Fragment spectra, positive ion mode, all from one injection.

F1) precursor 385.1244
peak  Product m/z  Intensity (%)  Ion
1  166.0865  17  C9H12NO2+
2  210.0763  100  C10H12NO4+
3  211.0798  6
4  339.1192  6  C15H19N2O7+
5  341.1348  13  C15H21N2O7+
C16H21N2O9+; most likely C16H20N2O9 as [M+H]+. No structure assigned. Retention 130 s.

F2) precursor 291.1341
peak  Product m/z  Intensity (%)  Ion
1  132.0656  1  C5H10NO3+
2  188.0708  2  C11H10NO2+
3  191.0816  10  C10H11N2O2+
4  192.0851  1
5  205.0973  2  C11H13N2O2+
6  246.1236  1
7  251.1369  1
8  273.0870  1
9  273.1237  1  C15H17N2O3+
10  291.1342  100  C15H19N2O4+ (precursor)
Tentative composition C15H19N2O4+. Retention 104 s.

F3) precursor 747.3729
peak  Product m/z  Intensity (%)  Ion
1  339.1552  8
2  385.2032  8
3  439.2130  5
4  467.2090  14
5  568.2928  6  C36H37F3N3+
6  585.3195  73
7  586.3222  14
8  597.3196  31
9  598.3219  9
10  627.3301  20
11  663.3299  25
12  664.3330  6
13  675.3310  14
14  676.3357  5
15  693.3406  100  C42H44F3N4O2+
16  694.3439  30
17  711.3516  9  C42H46F3N4O3+
18  729.3617  15  C42H48F3N4O4+
19  730.3658  4
20  747.3725  18  C42H50F3N4O5+ (precursor)
Level 4: C42H49F3N4O5 | [M+H]+. Retention 39 s.

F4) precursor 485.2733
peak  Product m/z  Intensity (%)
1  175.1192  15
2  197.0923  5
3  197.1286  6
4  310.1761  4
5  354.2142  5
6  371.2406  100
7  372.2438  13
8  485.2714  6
No confident match or formula. Retention 119 s.

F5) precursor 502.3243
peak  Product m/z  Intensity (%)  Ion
1  116.0707  6  C5H10NO2+
2  129.1024  6  C6H13N2O+
3  185.1288  15  C9H17N2O2+
4  200.0920  25  C9H14NO4+
5  201.1235  7  C9H17N2O3+
6  229.1550  5  C11H21N2O3+
7  267.1343  5  C13H19N2O4+
8  285.1451  8  C13H21N2O5+
9  303.2395  86  C14H31N4O3+
10  304.2430  8
11  318.2027  18  C14H28N3O5+
12  369.2501  4  C18H33N4O4+
13  385.2448  8  C18H33N4O5+
14  502.3243  100  C23H44N5O7+ (precursor)
C23H44N5O7+; most likely C23H43N5O7 as [M+H]+. No structure assigned. Retention 114 s.

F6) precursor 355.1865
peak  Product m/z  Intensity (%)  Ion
1  110.0713  5
2  116.0708  9  C5H10NO2+
3  120.0808  3  C8H10N+
4  129.1023  3  C6H13N2O+
5  130.0864  3  C6H12NO2+
6  146.0450  12  C5H8NO4+
7  156.0773  3
8  166.0866  7  C9H12NO2+
9  167.0820  3  C8H11N2O2+
10  178.0867  6  C10H12NO2+
11  179.0813  3  C9H11N2O2+
12  180.0658  3  C9H10NO3+
13  181.1339  3  C10H17N2O+
14  182.0450  16  C8H8NO4+
15  183.1492  3  C10H19N2O+
16  191.0817  20  C10H11N2O2+
17  196.0972  18  C10H14NO3+
18  197.0918  5  C9H13N2O3+
19  199.1086  8  C9H15N2O3+
20  211.1444  3  C11H19N2O2+
21  224.0921  5  C11H14NO4+
22  225.0867  3  C10H13N2O4+
23  230.0484  3
24  241.1547  6  C12H21N2O3+
25  258.1339  4  C12H20NO5+
26  281.0775  4
27  282.1127  3
28  307.1652  4  C16H23N2O4+
29  309.1435  3
30  309.1811  3  C16H25N2O4+
31  312.1558  5  C16H24O6+•
32  315.1130  4
33  333.1240  3
34  337.1391  3
35  337.1764  8  C17H25N2O5+
36  355.1867  100  C17H27N2O6+ (precursor)
The ion is C17H27N2O6+. Possibly formed in the source. Retention 106 s.

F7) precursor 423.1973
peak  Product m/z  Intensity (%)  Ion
1  110.0601  6  C6H8NO+
2  110.0713  4
3  111.0443  4  C6H7O2+
4  128.1071  69  C7H14NO+
5  130.0499  7  C5H8NO3+
6  132.1021  15  C6H14NO2+
7  148.0607  13  C5H10NO4+
8  176.0707  6  C10H10NO2+
9  190.0711  5  C7H12NO5+
10  198.1128  9  C10H16NO3+
11  200.1283  5  C10H18NO3+
12  208.0607  57  C10H10NO4+
13  209.0644  4
14  226.0716  9  C10H12NO5+
15  238.0711  16
16  239.1391  5  C12H19N2O3+
17  244.1183  17  C11H18NO5+
18  256.0818  16
19  257.1499  5  C12H21N2O4+
20  261.1451  21  C11H21N2O5+
21  274.0931  5  C11H16NO7+
22  285.1444  4  C13H21N2O5+
23  303.1554  50  C13H23N2O6+
24  307.1656  6  C16H23N2O4+
25  339.1555  100  C16H23N2O6+
26  340.1593  11
27  351.1558  16  C17H23N2O6+
28  369.1662  15  C17H25N2O7+
29  387.1769  38  C17H27N2O8+
30  405.1866  8  C17H29N2O9+
C17H31N2O10+; most likely C17H30N2O10 as [M+H]+. No structure assigned. Retention 68 s.

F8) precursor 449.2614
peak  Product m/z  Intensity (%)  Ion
1  100.0393  6  C4H6NO2+
2  102.0915  28  C5H12NO+
3  110.0713  8  C5H8N3+
4  116.0707  12  C5H10NO2+
5  120.0809  21  C8H10N+
6  129.1023  8  C6H13N2O+
7  130.0864  5  C6H12NO2+
8  145.1334  4  C7H17N2O+
9  154.0865  6  C8H12NO2+
10  156.0775  4  C6H10N3O2+
11  165.1025  5  C9H13N2O+
12  166.0866  9  C9H12NO2+
13  182.1178  9  C10H16NO2+
14  189.0761  8  C8H13O5+
15  201.1235  56  C9H17N2O3+
16  227.1028  6  C10H15N2O4+
17  227.1390  4  C11H19N2O3+
18  231.1129  6  C13H15N2O2+
19  243.1345  14  C11H19N2O4+
20  249.1449  100  C10H21N2O5+
21  250.1483  7
22  256.1550  14  C13H22NO4+
23  261.1241  6
24  263.1396  8
25  319.2345  20  C14H31N4O4+
26  320.1382  5
27  331.1506  9  C14H23N2O7+
28  334.1886  16  C18H26N2O4+•
29  335.1917  7
30  345.2506  8  C16H33N4O4+
31  359.2659  7  C17H35N4O4+
32  449.2612  47  C19H37N4O8+ (precursor)
C19H37N4O8+; most likely C19H36N4O8 as [M+H]+. No structure assigned. Retention 149 s.

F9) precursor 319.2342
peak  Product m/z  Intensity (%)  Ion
1  100.0394  7  C4H6NO2+
2  102.0914  12  C5H12NO+
3  119.1180  11  C5H15N2O+
4  154.0864  8  C8H12NO2+
5  165.1024  7  C9H13N2O+
6  201.1235  100  C9H17N2O3+
7  202.1270  5
8  319.2343  42  C14H31N4O4+ (precursor)
C14H31N4O4+; most likely C14H30N4O4 as [M+H]+. No structure assigned. Retention 135 s.
Candidates for C14H30N4O4 [M+H]+, with the chance of each: NCCCCCN(O)C(=O)CCC(=O)NCCCCCNO (in silico): 0.17 | NCCCCCN(O)C(=O)CCC(=O)N(O)CCCCCN (in silico): 0.04 | none of these: 0.79

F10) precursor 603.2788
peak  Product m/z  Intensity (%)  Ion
1  120.0809  9  C8H10N+
2  127.0867  58  C6H11N2O+
3  132.0656  6  C5H10NO3+
4  155.0817  41  C7H11N2O2+
5  171.0768  17  C7H11N2O3+
6  188.1031  6  C7H14N3O3+
7  211.1081  4  C10H15N2O3+
8  229.1338  16  C14H17N2O+
9  243.1340  5  C11H19N2O4+
10  250.1191  5  C12H16N3O3+
11  257.1286  17  C15H17N2O2+
12  268.1294  19  C12H18N3O4+
13  279.1343  9  C14H19N2O4+
14  290.1502  14  C15H20N3O3+
15  318.1452  16  C16H20N3O4+
16  325.1511  27  C14H21N4O5+
17  347.1718  9  C17H23N4O4+
18  375.1666  17
19  387.1674  12  C19H23N4O5+
20  415.1975  4
21  427.1989  7  C22H27N4O5+
22  444.2247  65
23  445.2280  11
24  449.2030  9  C21H29N4O7+
25  454.2091  20
26  472.2197  100  C23H30N5O6+
27  473.2226  19
28  546.2566  8  C26H36N5O8+
29  603.2820  9  C28H39N6O9+ (precursor)
C28H39N6O9+; most likely C28H38N6O9 as [M+H]+. No structure assigned. Retention 127 s.
Candidates for C28H38N6O9 [M+H]+, with the chance of each: NCC(=O)N1CCCC1C(=O)N1CC(O)CC1C(=O)NCC(=O)NC(Cc1ccccc1)C(=O)N1CC(O)CC1C(=O)O (in silico): 0.17 | NCC(=O)N1CCCC1C(=O)NC(Cc1ccc(O)cc1)C(=O)NCC(=O)N1CCCC1C(=O)N1CC(O)CC1C(=O)O: 0.03 | none of these: 0.80

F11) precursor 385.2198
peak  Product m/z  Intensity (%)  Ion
1  112.0870  1  C5H10N3+
2  115.0866  1  C5H11N2O+
3  116.0707  1  C5H10NO2+
4  125.0709  1  C6H9N2O+
5  126.0914  1  C7H12NO+
6  128.0705  1  C6H10NO2+
7  129.1022  1  C6H13N2O+
8  132.1019  2  C6H14NO2+
9  149.0599  1  C9H9O2+
10  153.0660  2  C7H9N2O2+
11  158.0925  1  C6H12N3O2+
12  164.1069  1  C10H14NO+
13  173.0924  1  C7H13N2O3+
14  175.1191  2  C6H15N4O2+
15  188.0708  3  C11H10NO2+
16  194.0923  2  C9H12N3O2+
17  195.0766  6  C9H11N2O3+
18  201.1236  1  C9H17N2O3+
19  205.0973  1  C11H13N2O2+
20  208.0967  1  C11H14NO3+
21  212.1032  1  C9H14N3O3+
22  225.1712  1  C11H21N4O+
23  237.0982  2  C10H13N4O3+
24  254.1253  1  C10H16N5O3+
25  255.1095  2  C10H15N4O4+
26  272.1356  20  C10H18N5O4+
27  273.1387  2
28  301.1187  2
29  302.1021  1
30  322.1874  5  C15H24N5O3+
31  325.1876  2  C15H25N4O4+
32  326.1716  6  C15H24N3O5+
33  367.2105  1  C16H27N6O4+
34  368.1934  10  C16H26N5O5+
35  369.1971  1
36  385.2198  100  C16H29N6O5+ (precursor)
Ion C16H29N6O5+; neutral C16H28N6O5, RDBE 6; structure open. Retention 66 s.

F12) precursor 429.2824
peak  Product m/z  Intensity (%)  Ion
1  102.0551  3  C4H8NO2+
2  112.0871  1  C5H10N3+
3  115.0867  2  C5H11N2O+
4  116.0707  4  C5H10NO2+
5  129.1023  1  C6H13N2O+
6  130.0500  2  C5H8NO3+
7  132.1020  4  C6H14NO2+
8  142.0977  4  C6H12N3O+
9  150.0776  1  C6H8N5+
10  158.0926  3  C6H12N3O2+
11  169.0609  2  C7H9N2O3+
12  175.1191  25  C6H15N4O2+
13  197.1287  2  C10H17N2O2+
14  211.1446  1  C11H19N2O2+
15  215.1029  1  C9H15N2O4+
16  215.1391  1  C10H19N2O3+
17  243.1344  3  C11H19N2O4+
18  255.1706  3  C13H23N2O3+
19  257.1611  16  C11H21N4O3+
20  258.1647  1
21  270.1088  2  C11H16N3O5+
22  274.1879  1  C11H24N5O3+
23  298.1041  2
24  365.1826  1
25  384.2134  4
26  411.2720  2  C19H35N6O4+
27  429.2825  100  C19H37N6O5+ (precursor)
C19H37N6O5+; most likely C19H36N6O5 as [M+H]+. No structure assigned. Retention 129 s.

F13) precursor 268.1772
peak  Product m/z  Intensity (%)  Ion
1  227.1393  6
2  233.1400  21  C12H17N4O+
3  250.1665  70  C12H20N5O+
4  251.1702  6
5  268.1771  100  C12H22N5O2+ (precursor)
Tentative composition C12H22N5O2+. Retention 100 s.

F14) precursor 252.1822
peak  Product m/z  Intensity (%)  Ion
1  193.1336  65  C11H17N2O+
2  194.1369  3
3  207.1604  4  C11H19N4+
4  235.1554  17  C12H19N4O+
5  252.1820  100  C12H22N5O+ (precursor)
C12H22N5O+; most likely C12H21N5O as [M+H]+. No structure assigned. Retention 123 s.
Candidates for C12H21N5O [M+H]+, with the chance of each: Arglecin, CC(C)Cc1ncc(CCCNC(=N)N)[nH]c1=O: 0.21 | CC(C)C1C(=O)C(CCCNC(=N)N)=NC=C1N: 0.08 | C=C1NC(CCCN=C(N)N)C(=O)N2CCCC12 (in silico): 0.03 | none of these: 0.68

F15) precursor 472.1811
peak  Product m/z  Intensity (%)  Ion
1  110.0713  5
2  116.0708  9  C5H10NO2+
3  117.0547  6  C5H9O3+
4  120.0810  14  C8H10N+
5  129.1024  7
6  166.0865  22  C9H12NO2+
7  175.1190  7
8  178.0865  16  C10H12NO2+
9  201.1232  7
10  211.1440  6
11  218.0661  9  C8H12NO6+
12  229.1547  5
13  244.0971  8  C14H14NO3+
14  246.1127  8  C14H16NO3+
15  264.1233  54  C14H18NO4+
16  273.0998  5
17  274.1071  9  C15H16NO4+
18  282.1334  5  C14H20NO5+
19  288.1082  11  C12H18NO7+
20  291.1111  7
21  292.1182  100  C15H18NO5+
22  293.1214  11
23  309.1212  19  C15H19NO6+•
24  310.1288  86  C15H20NO6+
25  311.1322  10
26  357.2501  5
27  376.1400  7  C19H22NO7+
28  390.1551  7  C20H24NO7+
29  392.1818  6
30  408.1658  16  C20H26NO8+
31  418.1503  6  C21H24NO8+
32  426.1760  8  C20H28NO9+
33  436.1607  61  C21H26NO9+
34  437.1644  11
35  454.1712  88  C21H28NO10+
36  455.1750  17
The ion is C21H30NO11+. Retention 146 s.

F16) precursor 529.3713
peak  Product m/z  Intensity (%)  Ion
1  110.0714  4  C5H8N3+
2  116.0709  5  C5H10NO2+
3  128.1071  4  C7H14NO+
4  129.1025  4  C6H13N2O+
5  145.1336  4  C7H17N2O+
6  156.0770  2  C6H10N3O2+
7  167.1178  3  C9H15N2O+
8  168.1021  5  C9H14NO2+
9  171.0764  2  C7H11N2O3+
10  183.1130  2  C9H15N2O2+
11  185.1286  16  C9H17N2O2+
12  201.1236  7  C9H17N2O3+
13  215.1393  2  C10H19N2O3+
14  227.1392  42  C11H19N2O3+
15  228.1426  2
16  229.1550  13  C11H21N2O3+
17  243.1340  4  C11H19N2O4+
18  245.1137  3  C10H17N2O5+
19  267.1342  11  C13H19N2O4+
20  287.2444  8  C14H31N4O2+
21  303.2394  43  C14H31N4O3+
22  304.2431  5
23  329.2547  2  C16H33N4O3+
24  342.0825  2
25  345.2500  16  C16H33N4O4+
26  346.2535  2
27  351.2401  3  C18H31N4O3+
28  369.2502  12  C18H33N4O4+
29  385.2450  9  C18H33N4O5+
30  411.2608  22  C20H35N4O5+
31  412.2641  3
32  427.2562  5  C20H35N4O6+
33  467.2621  3
34  511.3618  3  C25H47N6O5+
35  529.3713  100  C25H49N6O6+ (precursor)
C25H49N6O6+; most likely C25H48N6O6 as [M+H]+. No structure assigned. Retention 120 s.
Candidates for C25H48N6O6 [M+H]+, with the chance of each: CC(=O)NCCCCCNC(=O)CCC(=O)NCCCCCNC(=O)CCC(=O)N(O)CCCCCN (in silico): 0.05 | CC(=O)NCCCCCNC(=O)CCC(=O)N(O)CCCCCNC(=O)CCC(=O)NCCCCCN (in silico): 0.04 | CC(=O)NCCCCCNC(=O)CCC(=O)NCCCCCNC(=O)CCC(=O)NCCCCCNO: 0.03 | none of these: 0.88

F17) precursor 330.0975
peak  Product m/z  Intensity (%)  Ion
1  116.0707  11  C5H10NO2+
2  187.1078  4
3  238.0865  9  C15H12NO2+
4  264.0870  6  C13H14NO5+
5  266.0815  16  C16H12NO3+
6  284.0919  8  C16H14NO4+
7  293.1219  4
8  294.0765  51  C17H12NO4+
9  295.0798  5
10  311.1322  4
11  312.0869  100  C17H14NO5+
12  312.1075  19
13  313.0902  12
C17H16NO6+; most likely C17H15NO6 as [M+H]+. No structure assigned. Retention 51 s.

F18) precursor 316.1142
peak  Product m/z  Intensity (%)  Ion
1  113.0234  16  C5H5O3+
2  113.0710  62  C5H9N2O+
3  114.0551  18  C5H8NO2+
4  115.0865  6  C5H11N2O+
5  116.0706  10  C5H10NO2+
6  124.0395  7  C6H6NO2+
7  132.1021  5  C6H14NO2+
8  140.0344  12  C6H6NO3+
9  157.0609  6  C6H9N2O3+
10  159.0766  80  C6H11N2O3+
11  163.0866  12  C9H11N2O+
12  165.1025  6  C9H13N2O+
13  166.0865  17  C9H12NO2+
14  185.0559  6  C7H9N2O4+
15  185.0923  20  C8H13N2O3+
16  191.0815  6  C10H11N2O2+
17  199.1805  8
18  203.1139  18
19  207.0767  16  C10H11N2O3+
20  209.0923  29  C10H13N2O3+
21  210.0767  6  C10H12NO4+
22  211.1078  10  C10H15N2O3+
23  212.0921  22  C10H14NO4+
24  227.1030  38  C10H15N2O4+
25  235.0715  45  C11H11N2O4+
26  237.0872  5  C11H13N2O4+
27  250.1076  11
28  253.0822  59  C11H13N2O5+
29  254.0659  9  C11H12NO6+
30  255.0978  54  C11H15N2O5+
31  256.0819  6  C11H14NO6+
32  280.1178  5
33  298.1280  8
34  299.0877  100  C12H15N2O7+
35  300.0717  5
36  300.0910  11
C12H18N3O7+; most likely C12H17N3O7 as [M+H]+. No structure assigned. Retention 79 s.

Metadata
Organism: Streptomyces sp. BK340
Acquired on: Q Exactive
This injection: strain: Streptomyces sp. BK340; extract: methanol-water (1:1); method: C18 reverse phase, positive mode, Q Exactive; medium: R2A; material: culture supernatant
Study: Populus trees 153 microbial isolates
Tags: Populus tree, Plant-microbiome
Accession: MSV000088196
